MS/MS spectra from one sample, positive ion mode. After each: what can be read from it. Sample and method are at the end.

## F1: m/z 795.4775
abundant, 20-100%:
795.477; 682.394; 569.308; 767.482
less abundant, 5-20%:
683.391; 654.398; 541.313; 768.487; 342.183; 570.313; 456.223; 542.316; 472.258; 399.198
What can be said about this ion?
Ion C41H63N8O8+, likely [M+H]+ of C41H62N8O8; structure open. Likely class: Carboxylic acids and derivatives. Confidence 0.99. Eluted at 6.1 min.
Chance of each structure for C41H62N8O8 [M+H]+: CC(C)CC1N=C(O)C(CC(C)C)N=C(O)C(CC(C)C)N=C(O)CN=C(O)CN=C(O)C(Cc2ccccc2)N=C(O)C2CCCN2C(=O)C2CCCN2C1=O (20%); CCC(C)C1N=C(O)C(CC(C)C)N=C(O)C(CC(C)C)N=C(O)CN=C(O)CN=C(O)C(Cc2ccccc2)N=C(O)C2CCCN2C(=O)C2CCCN2C1=O (in silico) (5%); CCC(C)C1N=C(O)C(CC(C)C)N=C(O)CN=C(O)CN=C(O)C(Cc2ccccc2)N=C(O)C2CCCN2C(=O)C2CCCN2C(=O)C(CC(C)C)N=C1O (in silico) (5%); CCC(C)C1N=C(O)CN=C(O)CN=C(O)C(Cc2ccccc2)N=C(O)C2CCCN2C(=O)C2CCCN2C(=O)C(CC(C)C)N=C(O)C(CC(C)C)N=C1O (in silico) (3%); none of these (67%)
Annotated peaks: 399.198: C16H27N6O6+; 456.223: C23H30N5O5+; 541.313: C28H41N6O5+; 683.391: C39H51N6O5+ (C2H12N2O3 lost); 767.482: C40H63N8O7+ (CO lost); 795.477: C41H63N8O8+ precursor

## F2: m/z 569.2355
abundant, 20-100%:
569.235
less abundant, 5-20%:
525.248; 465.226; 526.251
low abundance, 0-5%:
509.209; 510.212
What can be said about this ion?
Unassigned. Eluted at 6.2 min.

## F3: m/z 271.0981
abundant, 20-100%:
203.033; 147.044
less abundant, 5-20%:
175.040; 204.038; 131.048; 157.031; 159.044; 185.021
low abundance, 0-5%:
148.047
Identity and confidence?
Composition C16H15O4+; not identified further. Likely class: Coumarins and derivatives. Confidence 1.00. Eluted at 6.3 min.
Annotated peaks: 147.044: C9H7O2+ (C7H8O2 lost); 159.044: C10H7O2+ (C6H8O2 lost); 203.033: C11H7O4+ (C5H8 lost)

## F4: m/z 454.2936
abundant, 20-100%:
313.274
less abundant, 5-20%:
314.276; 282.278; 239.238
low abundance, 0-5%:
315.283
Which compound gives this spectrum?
Level 3: LPE 16:0 | C21H44NO7P | [M+H]+. Eluted at 7.0 min.
Annotated peaks: 239.238: C16H31O+; 282.278: C18H36NO+ (C3H9O6P lost); 313.274: C19H37O3+ (C2H8NO4P lost)

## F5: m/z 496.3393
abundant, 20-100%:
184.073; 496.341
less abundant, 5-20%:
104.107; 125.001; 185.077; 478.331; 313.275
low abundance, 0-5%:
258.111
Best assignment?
Lipid: LPC 16:0 (C24H50NO7P, [M+H]+). Branching and the place of the chain on the backbone are not determined. Eluted at 7.1 min.
Annotated peaks: 104.107: C5H14NO+; 184.073: C5H15NO4P+; 496.341: C24H51NO7P+ precursor

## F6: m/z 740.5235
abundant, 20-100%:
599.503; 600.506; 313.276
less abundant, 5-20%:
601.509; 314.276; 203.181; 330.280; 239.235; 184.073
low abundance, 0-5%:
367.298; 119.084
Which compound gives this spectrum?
Composition C41H75NO8P+; not identified further. Likely class: Glycerophospholipids. Confidence 1.00. Eluted at 7.9 min.
Annotated peaks: 184.073: C5H15NO4P+; 313.276: C22H35N+•; 599.503: C39H67O4+ (C2H8NO4P lost)

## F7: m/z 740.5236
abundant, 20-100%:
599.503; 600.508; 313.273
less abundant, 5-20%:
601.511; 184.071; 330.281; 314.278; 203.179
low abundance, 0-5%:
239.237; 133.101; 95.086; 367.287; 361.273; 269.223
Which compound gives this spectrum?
Composition C41H75NO8P+; not identified further. Likely class: Glycerophospholipids. Confidence 1.00. Eluted at 8.4 min.
Annotated peaks: 133.101: C10H13+; 203.179: C15H23+; 239.237: C16H31O+; 313.273: C19H37O3+; 599.503: C39H67O4+ (C2H8NO4P lost)

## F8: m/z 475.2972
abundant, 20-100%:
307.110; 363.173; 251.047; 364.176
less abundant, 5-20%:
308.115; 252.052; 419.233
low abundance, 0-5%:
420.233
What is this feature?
Ion C28H44O4P+, likely [M+H]+ of C28H43O4P; structure open. Likely class: Organic phosphoric acids and derivatives. Confidence 0.90. Eluted at 8.4 min.
Chance of each structure for C28H43O4P [M+H]+: bis(2,4-ditert-butylphenyl) hydrogen phosphate, CC(C)(C)c1ccc(OP(=O)(O)Oc2ccc(C(C)(C)C)cc2C(C)(C)C)c(C(C)(C)C)c1 (30%); bis(2,6-ditert-butylphenyl) hydrogen phosphate, CC(C)(C)c1cccc(C(C)(C)C)c1OP(=O)(O)Oc1c(C(C)(C)C)cccc1C(C)(C)C (7%); CC(C)(C)CC(C)(C)c1ccc(OP(=O)(O)Oc2ccc(C(C)(C)CC(C)(C)C)cc2)cc1 (4%); bis(3,5-ditert-butylphenyl) hydrogen phosphate, CC(C)(C)c1cc(OP(=O)(O)Oc2cc(C(C)(C)C)cc(C(C)(C)C)c2)cc(C(C)(C)C)c1 (3%); none of these (56%)
Annotated peaks: 251.047: C12H12O4P+; 307.110: C16H20O4P+ (C12H24 lost); 419.233: C24H36O4P+ (C4H8 lost)

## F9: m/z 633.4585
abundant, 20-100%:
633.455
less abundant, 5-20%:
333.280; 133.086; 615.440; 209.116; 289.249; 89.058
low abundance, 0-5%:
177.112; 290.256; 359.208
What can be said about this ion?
Unassigned. Eluted at 8.5 min.

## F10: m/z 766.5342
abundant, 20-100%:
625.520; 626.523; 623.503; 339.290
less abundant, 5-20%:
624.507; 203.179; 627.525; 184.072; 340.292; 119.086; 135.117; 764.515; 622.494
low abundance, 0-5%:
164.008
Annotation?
Composition C43H77NO8P+; not identified further. Likely class: Glycerophospholipids. Confidence 0.99. Eluted at 8.6 min.
Annotated peaks: 119.086: C9H11+; 135.117: C10H15+; 203.179: C15H23+; 339.290: C21H39O3+; 622.494: C37H69NO4P+ (C6H8O4 lost); 625.520: C41H69O4+ (C2H8NO4P lost)

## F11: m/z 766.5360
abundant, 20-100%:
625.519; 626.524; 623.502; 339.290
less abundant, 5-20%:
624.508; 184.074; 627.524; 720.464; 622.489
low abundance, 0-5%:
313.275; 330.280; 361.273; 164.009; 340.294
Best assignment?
Composition C43H77NO8P+; not identified further. Likely class: Glycerophospholipids. Confidence 0.99. Eluted at 8.7 min.
Annotated peaks: 184.074: C5H15NO4P+; 330.280: C22H36NO+; 339.290: C21H39O3+; 361.273: C23H37O3+; 625.519: C41H69O4+ (C2H8NO4P lost)

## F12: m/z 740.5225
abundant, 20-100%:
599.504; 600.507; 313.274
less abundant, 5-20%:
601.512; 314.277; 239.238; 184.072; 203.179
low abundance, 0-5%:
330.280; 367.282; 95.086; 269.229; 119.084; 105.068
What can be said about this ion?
Composition C41H75NO8P+; not identified further. Confidence 1.00. Eluted at 8.9 min.
Annotated peaks: 184.072: C5H15NO4P+; 203.179: C15H23+; 313.274: C19H37O3+; 599.504: C39H67O4+ (C2H8NO4P lost)

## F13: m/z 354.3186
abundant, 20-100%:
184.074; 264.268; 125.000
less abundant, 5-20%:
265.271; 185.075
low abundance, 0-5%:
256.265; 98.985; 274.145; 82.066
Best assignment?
Unassigned. Eluted at 9.1 min.

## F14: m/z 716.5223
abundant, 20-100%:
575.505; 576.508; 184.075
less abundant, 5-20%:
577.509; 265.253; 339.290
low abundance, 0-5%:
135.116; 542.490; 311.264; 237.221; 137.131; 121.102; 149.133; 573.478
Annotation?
Composition C39H75NO8P+; not identified further. Likely class: Glycerophospholipids. Confidence 1.00. Eluted at 9.1 min.
Annotated peaks: 184.075: C12H10NO+; 265.253: C18H33O+; 339.290: C21H39O3+; 575.505: C37H67O4+ (C2H8NO4P lost)

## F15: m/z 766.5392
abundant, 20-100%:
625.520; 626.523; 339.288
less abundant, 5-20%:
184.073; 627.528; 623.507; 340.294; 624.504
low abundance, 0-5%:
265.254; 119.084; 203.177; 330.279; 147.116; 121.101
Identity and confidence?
Composition C43H77NO8P+; not identified further. Likely class: Glycerophospholipids. Confidence 0.99. Eluted at 9.2 min.
Annotated peaks: 119.084: C9H11+; 184.073: C5H15NO4P+; 339.288: C21H39O3+; 625.520: C41H69O4+ (C2H8NO4P lost)

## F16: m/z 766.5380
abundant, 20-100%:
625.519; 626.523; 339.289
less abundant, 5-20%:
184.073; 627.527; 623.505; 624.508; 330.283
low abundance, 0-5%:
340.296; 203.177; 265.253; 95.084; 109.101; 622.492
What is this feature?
Composition C43H77NO8P+; not identified further. Likely class: Glycerophospholipids. Confidence 0.99. Eluted at 9.2 min.
Annotated peaks: 184.073: C5H15NO4P+; 339.289: C21H39O3+; 623.505: C41H67O4+ (C2H10NO4P lost); 625.519: C41H69O4+ (C2H8NO4P lost)

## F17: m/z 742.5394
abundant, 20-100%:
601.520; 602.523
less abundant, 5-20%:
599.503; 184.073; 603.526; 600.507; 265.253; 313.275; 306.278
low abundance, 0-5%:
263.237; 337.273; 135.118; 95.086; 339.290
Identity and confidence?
Composition C41H77NO8P+; not identified further. Likely class: Glycerophospholipids. Confidence 0.99. Eluted at 9.3 min.
Annotated peaks: 184.073: C5H15NO4P+; 263.237: C18H31O+; 265.253: C18H33O+; 306.278: C20H36NO+; 337.273: C21H37O3+; 599.503: C39H67O4+ (C2H10NO4P lost); 601.520: C39H69O4+ (C2H8NO4P lost)

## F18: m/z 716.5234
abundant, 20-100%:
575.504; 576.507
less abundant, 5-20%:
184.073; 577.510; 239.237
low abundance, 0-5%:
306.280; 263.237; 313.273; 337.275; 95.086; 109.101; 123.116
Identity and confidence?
Composition C39H75NO8P+; not identified further. Likely class: Glycerophospholipids. Confidence 1.00. Eluted at 9.8 min.
Annotated peaks: 184.073: C5H15NO4P+; 239.237: C16H31O+; 263.237: C18H31O+; 306.280: C20H36NO+; 575.504: C37H67O4+ (C2H8NO4P lost)

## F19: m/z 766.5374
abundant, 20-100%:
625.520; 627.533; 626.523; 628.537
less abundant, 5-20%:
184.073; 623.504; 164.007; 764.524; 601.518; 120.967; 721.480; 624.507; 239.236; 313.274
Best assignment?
Composition C43H77NO8P+; not identified further. Likely class: Glycerophospholipids. Confidence 0.99. Eluted at 9.9 min.
Annotated peaks: 184.073: C5H15NO4P+; 239.236: C16H31O+; 313.274: C19H37O3+; 601.518: C39H69O4+ (C4H8NO4P lost); 623.504: C41H67O4+ (C2H10NO4P lost); 625.520: C41H69O4+ (C2H8NO4P lost); 627.533: C41H71O4+ (C2H6NO4P lost); 721.480: C41H70O8P+ (C2H7N lost)

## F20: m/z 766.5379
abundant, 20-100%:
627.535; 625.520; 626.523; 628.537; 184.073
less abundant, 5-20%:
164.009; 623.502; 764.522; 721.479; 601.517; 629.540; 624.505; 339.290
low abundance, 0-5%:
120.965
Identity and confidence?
Composition C43H77NO8P+; not identified further. Likely class: Glycerophospholipids. Confidence 0.99. Eluted at 9.9 min.
Annotated peaks: 184.073: C5H15NO4P+; 339.290: C21H39O3+; 601.517: C39H69O4+ (C4H8NO4P lost); 625.520: C41H69O4+ (C2H8NO4P lost); 627.535: C41H71O4+ (C2H6NO4P lost); 721.479: C41H70O8P+ (C2H7N lost)

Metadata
Source given for the study: food metagenome
Acquired on: maXis
Food category: food_source_plant
Material: Lemon_raw
Setting: solid material, frozen
Extract: ethanol-water (19:1)
Method: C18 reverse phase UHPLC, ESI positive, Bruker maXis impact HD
Title: GFOP - Food - Beverage - Data set 1
Tags: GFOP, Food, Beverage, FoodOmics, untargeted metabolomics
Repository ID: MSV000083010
